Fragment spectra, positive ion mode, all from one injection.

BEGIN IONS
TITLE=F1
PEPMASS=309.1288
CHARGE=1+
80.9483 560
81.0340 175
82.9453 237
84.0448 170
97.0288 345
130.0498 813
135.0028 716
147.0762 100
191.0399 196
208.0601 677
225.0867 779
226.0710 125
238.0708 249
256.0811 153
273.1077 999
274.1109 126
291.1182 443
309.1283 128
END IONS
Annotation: Likely formula C11H20N2O8 ([M+H]+, ion C11H21N2O8+). Confidence 0.94. It comes off at 0.3 min.
Annotated peaks: 81.0340 C5H5O+; 84.0448 C4H6NO+; 97.0288 C5H5O2+; 130.0498 C5H8NO3+; 135.0028 C2H3N2O5+; 147.0762 C5H11N2O3+; 208.0601 C10H10NO4+; 225.0867 C10H13N2O4+; 226.0710 C10H12NO5+; 238.0708 C11H12NO5+; 256.0811 C11H14NO6+; 273.1077 C11H17N2O6+; 291.1182 C11H19N2O7+; 309.1283 C11H21N2O8+ (precursor)
Chance of each structure for C11H20N2O8 [M+H]+: NC(=O)CCC(NCC(=O)C(O)C(O)C(O)CO)C(=O)O 0.23; other 0.77

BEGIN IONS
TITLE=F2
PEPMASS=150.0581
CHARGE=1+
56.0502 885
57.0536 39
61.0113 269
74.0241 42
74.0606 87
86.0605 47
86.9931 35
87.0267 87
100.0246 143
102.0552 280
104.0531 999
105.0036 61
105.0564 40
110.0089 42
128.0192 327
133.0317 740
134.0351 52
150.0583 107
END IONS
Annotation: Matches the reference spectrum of Methionine. Formula C5H11NO2S, ion [M+H]+, structure CSCCC(N)C(=O)O. Belongs to Organic acids and derivatives > Carboxylic acids and derivatives. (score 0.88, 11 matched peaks). It comes off at 0.3 min.
Annotated peaks: 56.0502 C3H6N+; 61.0113 C2H5S+; 74.0241 C2H4NO2+; 74.0606 C3H8NO+; 87.0267 C4H7S+; 102.0552 C4H8NO2+; 104.0531 C4H10NS+; 133.0317 C5H9O2S+; 150.0583 C5H12NO2S+ (precursor)

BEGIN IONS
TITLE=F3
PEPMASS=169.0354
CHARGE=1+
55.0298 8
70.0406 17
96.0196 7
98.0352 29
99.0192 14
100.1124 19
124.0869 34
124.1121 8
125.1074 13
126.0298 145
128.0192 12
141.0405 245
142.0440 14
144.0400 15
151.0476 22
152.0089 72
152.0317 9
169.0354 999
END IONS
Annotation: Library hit: Uric acid; C5H4N4O3; [M+H]+; O=c1[nH]c(=O)c2[nH]c(=O)[nH]c2[nH]1. Stereochemistry is not determined. Class: Organoheterocyclic compounds > Imidazopyrimidines. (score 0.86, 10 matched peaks). It comes off at 0.3 min.
Annotated peaks: 96.0196 C3H2N3O+; 98.0352 C3H4N3O+; 99.0192 C3H3N2O2+; 126.0298 C4H4N3O2+; 141.0405 C4H5N4O2+; 169.0354 C5H5N4O3+ (precursor)

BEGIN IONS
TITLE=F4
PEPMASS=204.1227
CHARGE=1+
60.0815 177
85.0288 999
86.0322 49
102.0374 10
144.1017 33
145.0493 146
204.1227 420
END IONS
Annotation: Putatively Acetylcarnitine (C9H18NO4, [M]+): CC(=O)OC(CC(=O)O)C[N+](C)(C)C. Belongs to Lipids and lipid-like molecules > Fatty Acyls. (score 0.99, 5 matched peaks). It comes off at 0.3 min.
Annotated peaks: 60.0815 C3H10N+ protonated trimethylamine; 85.0288 C4H5O2+ acylcarnitine marker; 144.1017 C7H14NO2+; 145.0493 C6H9O4+ from *CC(CC(=O)O)OC(C)=O; 204.1227 C9H18NO4+ (precursor)

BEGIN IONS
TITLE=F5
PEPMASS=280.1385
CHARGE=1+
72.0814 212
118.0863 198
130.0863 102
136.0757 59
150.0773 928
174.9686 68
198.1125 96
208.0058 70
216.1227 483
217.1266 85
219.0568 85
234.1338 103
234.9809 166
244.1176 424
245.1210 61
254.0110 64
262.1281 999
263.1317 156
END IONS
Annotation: Likely formula C11H21NO7 ([M+H]+, ion C11H22NO7+). Likely class: Carboxylic acids and derivatives. Confidence 0.94. It comes off at 0.3 min.
Annotated peaks: 72.0814 C4H10N+; 118.0863 C5H12NO2+; 130.0863 C6H12NO2+; 136.0757 C8H10NO+; 198.1125 C10H16NO3+; 216.1227 C10H18NO4+; 234.1338 C10H20NO5+; 244.1176 C11H18NO5+; 262.1281 C11H20NO6+
Chance of each structure for C11H21NO7 [M+H]+: N-(1-Deoxy-1-fructosyl)valine, CC(C)C(NCC1(O)OC(CO)C(O)C1O)C(=O)O 0.12; N-(1-deoxy-fructopyranos-1-yl)-valine betaine, CC(C)C(NCC1(O)OCC(O)C(O)C1O)C(=O)O 0.10; CC(C)C(NCC(=O)C(O)C(O)C(O)CO)C(=O)O 0.07; other 0.71

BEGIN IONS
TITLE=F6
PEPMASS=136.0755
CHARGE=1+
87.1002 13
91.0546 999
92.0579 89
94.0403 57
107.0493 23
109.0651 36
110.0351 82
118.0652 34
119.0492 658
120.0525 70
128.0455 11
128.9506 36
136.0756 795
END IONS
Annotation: Ion formula C8H10NO+; adduct and structure open. Confidence 1.00. It comes off at 0.3 min.
Annotated peaks: 91.0546 C7H7+; 119.0492 C8H7O+; 136.0756 C8H10NO+ (precursor)

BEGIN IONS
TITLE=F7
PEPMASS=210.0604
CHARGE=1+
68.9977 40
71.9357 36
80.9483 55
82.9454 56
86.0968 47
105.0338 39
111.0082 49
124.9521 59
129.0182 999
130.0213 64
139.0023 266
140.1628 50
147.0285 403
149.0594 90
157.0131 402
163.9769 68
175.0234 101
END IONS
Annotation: C6H8O7, seen as [M+NH4]+. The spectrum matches Citric acid, O=C(O)CC(O)(CC(=O)O)C(=O)O (MSI level 2). No standard was run, so an isomer is possible. (Organic acids and derivatives / Carboxylic acids and derivatives). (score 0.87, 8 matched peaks). It comes off at 0.4 min.
Annotated peaks: 68.9977 C3HO2+; 111.0082 C5H3O3+; 129.0182 C5H5O4+; 147.0285 C5H7O5+; 157.0131 C6H5O5+; 175.0234 C6H7O6+

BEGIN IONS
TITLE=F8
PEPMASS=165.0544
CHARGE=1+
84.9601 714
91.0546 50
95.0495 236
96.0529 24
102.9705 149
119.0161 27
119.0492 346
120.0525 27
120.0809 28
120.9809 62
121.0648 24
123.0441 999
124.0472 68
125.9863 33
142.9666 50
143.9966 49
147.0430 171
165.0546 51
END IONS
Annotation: Ion formula C9H9O3+; adduct and structure open. Confidence 1.00. It comes off at 0.4 min.
Annotated peaks: 91.0546 C7H7+; 95.0495 C6H7O+; 119.0492 C8H7O+; 123.0441 C7H7O2+; 165.0546 C9H9O3+ (precursor)

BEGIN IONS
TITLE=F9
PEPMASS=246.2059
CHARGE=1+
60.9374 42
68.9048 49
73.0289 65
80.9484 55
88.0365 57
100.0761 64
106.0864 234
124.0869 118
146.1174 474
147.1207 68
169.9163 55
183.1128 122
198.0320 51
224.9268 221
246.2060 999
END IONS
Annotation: Ion formula C13H28NO3+; adduct and structure open. Confidence 0.99. It comes off at 0.4 min.
Annotated peaks: 73.0289 C3H5O2+; 100.0761 C5H10NO+; 106.0864 C4H12NO2+; 146.1174 C7H16NO2+; 246.2060 C13H28NO3+ (precursor)

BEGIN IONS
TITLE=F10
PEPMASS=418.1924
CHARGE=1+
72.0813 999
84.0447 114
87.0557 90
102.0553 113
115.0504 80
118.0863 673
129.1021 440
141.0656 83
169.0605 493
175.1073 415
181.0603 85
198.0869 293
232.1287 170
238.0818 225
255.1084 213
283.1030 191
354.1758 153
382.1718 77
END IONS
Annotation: Likely formula C16H27N5O8 ([M+H]+, ion C16H28N5O8+). Likely class: Polypeptides. Confidence 1.00. It comes off at 0.4 min.
Annotated peaks: 72.0813 C4H10N+; 84.0447 C4H6NO+; 87.0557 C3H7N2O+; 102.0553 C4H8NO2+; 115.0504 C4H7N2O2+; 118.0863 C5H12NO2+; 129.1021 C6H13N2O+; 141.0656 C6H9N2O2+; 169.0605 C7H9N2O3+; 175.1073 C7H15N2O3+; 181.0603 C8H9N2O3+; 198.0869 C8H12N3O3+; 232.1287 C9H18N3O4+; 238.0818 C10H12N3O4+; 283.1030 C11H15N4O5+; 382.1718 C16H24N5O6+
Chance of each structure for C16H27N5O8 [M+H]+: CC(C)C(NC(=O)CNC(=O)CNC(=O)CNC(=O)C(N)CCC(=O)O)C(=O)O (in silico) 0.21; other 0.79

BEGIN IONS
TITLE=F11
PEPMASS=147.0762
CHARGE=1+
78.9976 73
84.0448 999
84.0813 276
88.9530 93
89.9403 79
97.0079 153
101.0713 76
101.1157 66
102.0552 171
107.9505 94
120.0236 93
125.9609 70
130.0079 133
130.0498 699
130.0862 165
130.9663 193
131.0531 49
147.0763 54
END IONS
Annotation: Best structure, with high confidence: Glutamine, NC(=O)CCC(N)C(=O)O (C5H10N2O3, [M+H]+). Likely class: Carboxylic acids and derivatives. Confidence 0.94. It comes off at 0.5 min.
Annotated peaks: 84.0448 C4H6NO+; 101.0713 C4H9N2O+; 102.0552 C4H8NO2+; 130.0498 C5H8NO3+; 147.0763 C5H11N2O3+ (precursor)
Chance of each structure for C5H10N2O3 [M+H]+: Glutamine, NC(=O)CCC(N)C(=O)O 0.94; other 0.06

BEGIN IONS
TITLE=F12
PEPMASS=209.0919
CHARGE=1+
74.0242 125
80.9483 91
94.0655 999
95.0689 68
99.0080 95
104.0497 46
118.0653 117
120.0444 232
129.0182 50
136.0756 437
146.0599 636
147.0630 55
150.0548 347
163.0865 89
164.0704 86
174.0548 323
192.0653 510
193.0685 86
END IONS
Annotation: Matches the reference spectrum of Kynurenine. Formula C10H12N2O3, ion [M+H]+, structure Nc1ccccc1C(=O)CC(N)C(=O)O. (Organic oxygen compounds / Organooxygen compounds). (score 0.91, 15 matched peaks). It comes off at 0.5 min.
Annotated peaks: 74.0242 C2H4NO2+; 94.0655 C6H8N+ from *c1ccccc1N; 99.0080 C4H3O3+; 104.0497 C7H6N+; 118.0653 C8H8N+; 120.0444 C7H6NO+ from *C(=O)c1ccccc1N; 136.0756 C8H10NO+ from *CC(=O)c1ccccc1N; 146.0599 C9H8NO+; 150.0548 C8H8NO2+; 163.0865 C9H11N2O+; 164.0704 C9H10NO2+; 174.0548 C10H8NO2+; 192.0653 C10H10NO3+

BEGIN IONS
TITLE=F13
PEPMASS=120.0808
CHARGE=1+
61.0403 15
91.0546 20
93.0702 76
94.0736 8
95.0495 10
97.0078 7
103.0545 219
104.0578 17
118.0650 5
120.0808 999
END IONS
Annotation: Ion formula C8H10N+; adduct and structure open. Confidence 1.00. It comes off at 0.5 min.
Annotated peaks: 91.0546 C7H7+; 93.0702 C7H9+; 103.0545 C8H7+; 120.0808 C8H10N+ (precursor)

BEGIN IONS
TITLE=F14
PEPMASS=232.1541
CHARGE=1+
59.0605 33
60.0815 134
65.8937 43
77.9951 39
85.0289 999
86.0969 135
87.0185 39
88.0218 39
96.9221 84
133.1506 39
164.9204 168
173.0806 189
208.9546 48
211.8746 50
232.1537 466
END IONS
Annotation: CAR 4:0, C11H21NO4, [M+H]+; acylcarnitine by its class-specific fragments. It comes off at 0.6 min.
Annotated peaks: 60.0815 C3H10N+; 85.0289 C4H5O2+; 86.0969 C5H12N+; 173.0806 C8H13O4+; 232.1537 C11H22NO4+ (precursor)

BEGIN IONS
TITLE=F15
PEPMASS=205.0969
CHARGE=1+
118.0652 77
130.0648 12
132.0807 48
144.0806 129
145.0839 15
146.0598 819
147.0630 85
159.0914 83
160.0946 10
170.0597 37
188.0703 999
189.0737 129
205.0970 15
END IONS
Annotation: Tryptophan, C11H12N2O2, [M+H]+, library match (level 2). SMILES NC(Cc1c[nH]c2ccccc12)C(=O)O Ambiguous: O=C(O)CNCc1c[nH]c2ccccc12 fits too. Belongs to Indoles and derivatives. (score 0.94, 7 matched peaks). It comes off at 1.0 min.
Annotated peaks: 118.0652 C8H8N+; 130.0648 C9H8N+; 132.0807 C9H10N+; 144.0806 C10H10N+; 146.0598 C9H8NO+; 159.0914 C10H11N2+; 170.0597 C11H8NO+; 188.0703 C11H10NO2+; 205.0970 C11H13N2O2+ (precursor)

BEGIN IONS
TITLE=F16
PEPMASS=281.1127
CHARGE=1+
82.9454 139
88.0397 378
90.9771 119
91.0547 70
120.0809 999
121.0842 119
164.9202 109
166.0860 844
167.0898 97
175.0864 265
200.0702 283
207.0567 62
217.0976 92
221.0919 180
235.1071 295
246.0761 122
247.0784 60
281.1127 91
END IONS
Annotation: Tentative: Asp-Phe (C13H16N2O5, [M+H]+), NC(CC(=O)O)C(=O)NC(Cc1ccccc1)C(=O)O, or a close isomer. Class: Carboxylic acids and derivatives. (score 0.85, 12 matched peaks). It comes off at 1.1 min.
Annotated peaks: 88.0397 C3H6NO2+; 91.0547 C7H7+; 120.0809 C8H10N+; 166.0860 C9H12NO2+; 175.0864 C10H11N2O+; 200.0702 C12H10NO2+; 217.0976 C12H13N2O2+; 221.0919 C11H13N2O3+; 235.1071 C12H15N2O3+; 246.0761 C13H12NO4+; 281.1127 C13H17N2O5+ (precursor)

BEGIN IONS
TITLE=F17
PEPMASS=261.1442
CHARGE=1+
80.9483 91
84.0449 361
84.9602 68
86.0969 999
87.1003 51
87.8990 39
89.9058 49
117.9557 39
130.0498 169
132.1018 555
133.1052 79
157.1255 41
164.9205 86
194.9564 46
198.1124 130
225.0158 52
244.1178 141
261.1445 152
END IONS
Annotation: Putatively gamma-Glutamylleucine (C11H20N2O5, [M+H]+): CC(C)CC(N=C(O)CCC(N)C(=O)O)C(=O)O No standard was run, so an isomer is possible. Compound class: Carboxylic acids and derivatives. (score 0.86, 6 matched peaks). It comes off at 1.1 min.
Annotated peaks: 84.0449 C4H6NO+; 86.0969 C5H12N+; 130.0498 C5H8NO3+; 132.1018 C6H14NO2+; 198.1124 C10H16NO3+; 244.1178 C11H18NO5+; 261.1445 C11H21N2O5+ (precursor)

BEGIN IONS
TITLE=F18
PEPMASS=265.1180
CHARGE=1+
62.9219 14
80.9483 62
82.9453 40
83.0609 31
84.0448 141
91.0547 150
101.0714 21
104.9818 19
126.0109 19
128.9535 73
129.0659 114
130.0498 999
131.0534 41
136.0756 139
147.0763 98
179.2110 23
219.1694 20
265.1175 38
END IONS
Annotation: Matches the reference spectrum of Phenylacetylglutamine. Formula C13H16N2O4, ion [M+H]+, structure NC(=O)CCC(NC(=O)Cc1ccccc1)C(=O)O. No standard was run, so an isomer is possible. (Organic acids and derivatives / Carboxylic acids and derivatives). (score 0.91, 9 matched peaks). It comes off at 1.9 min.
Annotated peaks: 83.0609 C4H7N2+; 84.0448 C4H6NO+; 91.0547 C7H7+ benzyl/tropylium; 101.0714 C4H9N2O+; 129.0659 C5H9N2O2+; 130.0498 C5H8NO3+ from *C(CCC(N)=O)C(=O)O; 136.0756 C8H10NO+ from *NC(=O)Cc1ccccc1; 147.0763 C5H11N2O3+ from *NC(CCC(N)=O)C(=O)O; 265.1175 C13H17N2O4+ (precursor)

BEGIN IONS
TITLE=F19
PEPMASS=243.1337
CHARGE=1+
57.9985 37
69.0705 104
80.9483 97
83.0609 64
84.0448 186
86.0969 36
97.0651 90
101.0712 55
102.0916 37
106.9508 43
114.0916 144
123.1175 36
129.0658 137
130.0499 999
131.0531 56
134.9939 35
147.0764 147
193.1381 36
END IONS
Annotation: Likely formula C11H18N2O4 ([M+H]+, ion C11H19N2O4+). Likely class: Carboxylic acids and derivatives. Confidence 0.73. It comes off at 2.1 min.
Annotated peaks: 69.0705 C5H9+; 83.0609 C4H7N2+; 84.0448 C4H6NO+; 97.0651 C6H9O+; 101.0712 C4H9N2O+; 114.0916 C6H12NO+; 129.0658 C5H9N2O2+; 130.0499 C5H8NO3+; 147.0764 C5H11N2O3+

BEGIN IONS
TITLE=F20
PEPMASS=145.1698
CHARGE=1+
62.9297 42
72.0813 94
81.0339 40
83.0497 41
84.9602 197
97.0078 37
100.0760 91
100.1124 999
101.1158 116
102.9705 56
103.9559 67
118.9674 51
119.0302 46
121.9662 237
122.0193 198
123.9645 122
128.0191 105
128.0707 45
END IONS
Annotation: Likely formula C8H20N2 ([M+H]+, ion C8H21N2+). Likely class: Organonitrogen compounds. Confidence 0.92. It comes off at 2.1 min.
Annotated peaks: 72.0813 C4H10N+; 100.1124 C6H14N+

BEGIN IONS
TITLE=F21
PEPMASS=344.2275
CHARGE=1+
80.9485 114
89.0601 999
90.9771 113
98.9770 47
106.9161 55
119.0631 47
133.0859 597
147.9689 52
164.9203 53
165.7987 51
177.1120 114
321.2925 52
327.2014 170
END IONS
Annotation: Best structure, with high confidence: heptaethylene glycol, OCCOCCOCCOCCOCCOCCOCCO (C14H30O8, [M+NH4]+). Likely class: Organooxygen compounds. Confidence 0.93. It comes off at 2.2 min.
Annotated peaks: 89.0601 C4H9O2+ from *CCOCCO; 133.0859 C6H13O3+ from *CCOCCOCCO; 177.1120 C8H17O4+ from *CCOCCOCCOCCO; 327.2014 C14H31O8+
Chance of each structure for C14H30O8 [M+NH4]+: heptaethylene glycol, OCCOCCOCCOCCOCCOCCOCCO 0.93; other 0.07

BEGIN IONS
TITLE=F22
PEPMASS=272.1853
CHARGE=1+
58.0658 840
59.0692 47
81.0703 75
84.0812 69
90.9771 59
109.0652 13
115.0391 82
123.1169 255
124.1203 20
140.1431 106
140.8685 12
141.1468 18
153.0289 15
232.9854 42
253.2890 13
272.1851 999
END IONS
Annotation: Likely formula C14H25NO4 ([M+H]+, ion C14H26NO4+). Likely class: Fatty Acyls. Confidence 0.97. It comes off at 2.2 min.
Annotated peaks: 58.0658 C3H8N+; 81.0703 C6H9+; 84.0812 C5H10N+; 115.0391 C5H7O3+; 123.1169 C9H15+; 140.1431 C9H18N+; 272.1851 C14H26NO4+ (precursor)
Chance of each structure for C14H25NO4 [M+H]+: COC(=O)CCC(=O)OC1CC(C)(C)NC(C)(C)C1 0.25; CC1(C)CC(OC(=O)CCCC(=O)O)CC(C)(C)N1 0.23; CC(CC(=O)OC1CC(C)(C)NC(C)(C)C1)C(=O)O 0.04; other 0.48

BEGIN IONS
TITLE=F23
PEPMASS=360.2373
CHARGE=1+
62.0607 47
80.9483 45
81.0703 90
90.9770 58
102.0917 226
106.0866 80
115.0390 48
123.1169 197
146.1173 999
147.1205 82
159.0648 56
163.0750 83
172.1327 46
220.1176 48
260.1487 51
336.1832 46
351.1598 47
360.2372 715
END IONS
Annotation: Likely formula C18H33NO6 ([M+H]+, ion C18H34NO6+). Confidence 0.95. It comes off at 2.4 min.
Annotated peaks: 62.0607 C2H8NO+; 81.0703 C6H9+; 102.0917 C5H12NO+; 106.0866 C4H12NO2+; 115.0390 C5H7O3+; 123.1169 C9H15+; 146.1173 C7H16NO2+; 159.0648 C7H11O4+; 163.0750 C10H11O2+; 172.1327 C9H18NO2+; 220.1176 C9H18NO5+; 260.1487 C12H22NO5+; 360.2372 C18H34NO6+ (precursor)
Chance of each structure for C18H33NO6 [M+H]+: COC(=O)CCC(=O)OC1CC(C)(C)N(OCC(C)(C)O)C(C)(C)C1 0.04; CC(C)(O)CON1C(C)(C)CC(OC(=O)CCCC(=O)O)CC1(C)C 0.03; CC1(C)CC(O)CC(C)(C)N1CCOCCOC(=O)CCCC(=O)O (in silico) 0.03; other 0.90

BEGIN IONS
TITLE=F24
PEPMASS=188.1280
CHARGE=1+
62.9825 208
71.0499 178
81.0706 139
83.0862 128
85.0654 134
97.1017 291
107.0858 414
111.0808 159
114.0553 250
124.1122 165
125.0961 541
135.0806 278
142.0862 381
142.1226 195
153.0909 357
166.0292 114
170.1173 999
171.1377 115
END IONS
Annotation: Ion formula C9H18NO3+; adduct and structure open. Confidence 0.97. It comes off at 2.5 min.
Annotated peaks: 71.0499 C4H7O+; 81.0706 C6H9+; 83.0862 C6H11+; 85.0654 C5H9O+; 97.1017 C7H13+; 107.0858 C8H11+; 111.0808 C7H11O+; 114.0553 C5H8NO2+; 124.1122 C8H14N+; 125.0961 C8H13O+; 135.0806 C9H11O+; 142.0862 C7H12NO2+; 142.1226 C8H16NO+; 153.0909 C9H13O2+; 170.1173 C9H16NO2+

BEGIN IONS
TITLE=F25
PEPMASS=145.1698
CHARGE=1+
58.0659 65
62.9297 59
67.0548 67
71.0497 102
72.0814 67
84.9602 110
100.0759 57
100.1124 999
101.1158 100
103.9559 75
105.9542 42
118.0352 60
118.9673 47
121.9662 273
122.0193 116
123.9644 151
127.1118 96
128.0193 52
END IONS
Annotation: Likely formula C8H20N2 ([M+H]+, ion C8H21N2+). Likely class: Organonitrogen compounds. Confidence 0.92. It comes off at 2.6 min.
Annotated peaks: 58.0659 C3H8N+; 67.0548 C5H7+; 72.0814 C4H10N+; 100.1124 C6H14N+
Chance of each structure for C8H20N2 [M+H]+: N,N'-diethylbutane-1,4-diamine, CCNCCCCNCC 0.28; other 0.72

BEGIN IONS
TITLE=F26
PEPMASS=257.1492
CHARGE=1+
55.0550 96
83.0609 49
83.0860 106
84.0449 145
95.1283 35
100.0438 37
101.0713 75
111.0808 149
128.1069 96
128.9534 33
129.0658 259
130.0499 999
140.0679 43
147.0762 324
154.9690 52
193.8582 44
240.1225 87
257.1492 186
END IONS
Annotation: Likely formula C12H20N2O4 ([M+H]+, ion C12H21N2O4+). Likely class: Carboxylic acids and derivatives. Confidence 0.73. It comes off at 2.6 min.
Annotated peaks: 55.0550 C4H7+; 83.0609 C4H7N2+; 83.0860 C6H11+; 84.0449 C4H6NO+; 101.0713 C4H9N2O+; 111.0808 C7H11O+; 128.1069 C7H14NO+; 129.0658 C5H9N2O2+; 130.0499 C5H8NO3+; 147.0762 C5H11N2O3+; 240.1225 C12H18NO4+; 257.1492 C12H21N2O4+ (precursor)
Chance of each structure for C12H20N2O4 [M+H]+: N(2)-[(2E)-3-methylhex-2-enoyl]-glutamine, CCCC(C)=CC(=O)NC(CCC(N)=O)C(=O)O 0.17; 5-amino-2-(hept-2-enoylamino)-5-oxopentanoic acid, CCCCC=CC(=O)NC(CCC(N)=O)C(=O)O (in silico) 0.06; other 0.77

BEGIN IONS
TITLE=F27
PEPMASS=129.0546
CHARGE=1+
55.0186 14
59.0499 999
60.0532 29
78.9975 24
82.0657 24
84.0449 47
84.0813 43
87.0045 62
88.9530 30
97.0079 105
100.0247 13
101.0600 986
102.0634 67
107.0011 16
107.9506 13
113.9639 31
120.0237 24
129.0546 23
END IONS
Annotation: Ion formula C6H9O3+; adduct and structure open. May be an in-source fragment. Confidence 1.00. It comes off at 2.7 min.
Annotated peaks: 59.0499 C3H7O+; 101.0600 C5H9O2+; 129.0546 C6H9O3+ (precursor)

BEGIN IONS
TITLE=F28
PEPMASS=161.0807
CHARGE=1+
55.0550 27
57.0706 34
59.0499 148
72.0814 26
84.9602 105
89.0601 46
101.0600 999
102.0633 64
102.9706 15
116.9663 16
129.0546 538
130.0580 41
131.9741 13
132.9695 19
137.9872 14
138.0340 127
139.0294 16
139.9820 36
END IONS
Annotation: Likely formula C7H12O4 ([M+H]+, ion C7H13O4+). Confidence 1.00. It comes off at 2.7 min.
Annotated peaks: 59.0499 C3H7O+; 89.0601 C4H9O2+; 101.0600 C5H9O2+; 129.0546 C6H9O3+
Chance of each structure for C7H12O4 [M+H]+: Dimethyl glutarate, COC(=O)CCCC(=O)OC 0.37; Methyl hexanedioate, COC(=O)CCCCC(=O)O 0.04; dimethyl 2-methylbutanedioate, COC(=O)CC(C)C(=O)OC 0.03; other 0.56

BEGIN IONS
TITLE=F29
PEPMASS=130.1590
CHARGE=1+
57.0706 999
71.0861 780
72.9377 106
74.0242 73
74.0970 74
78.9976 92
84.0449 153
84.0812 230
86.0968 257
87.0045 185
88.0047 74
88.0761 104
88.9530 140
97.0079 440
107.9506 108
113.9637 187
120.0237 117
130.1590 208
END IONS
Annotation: Ion formula C8H20N+; adduct and structure open. Likely class: Organonitrogen compounds. Confidence 0.90. It comes off at 2.8 min.
Annotated peaks: 57.0706 C4H9+; 71.0861 C5H11+; 74.0970 C4H12N+; 86.0968 C5H12N+; 130.1590 C8H20N+ (precursor)

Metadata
Sample origin: Homo sapiens
Acquired on: Q Exactive
Study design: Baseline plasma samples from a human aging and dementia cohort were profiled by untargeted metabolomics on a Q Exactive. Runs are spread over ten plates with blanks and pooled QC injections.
Material: blood plasma
Study: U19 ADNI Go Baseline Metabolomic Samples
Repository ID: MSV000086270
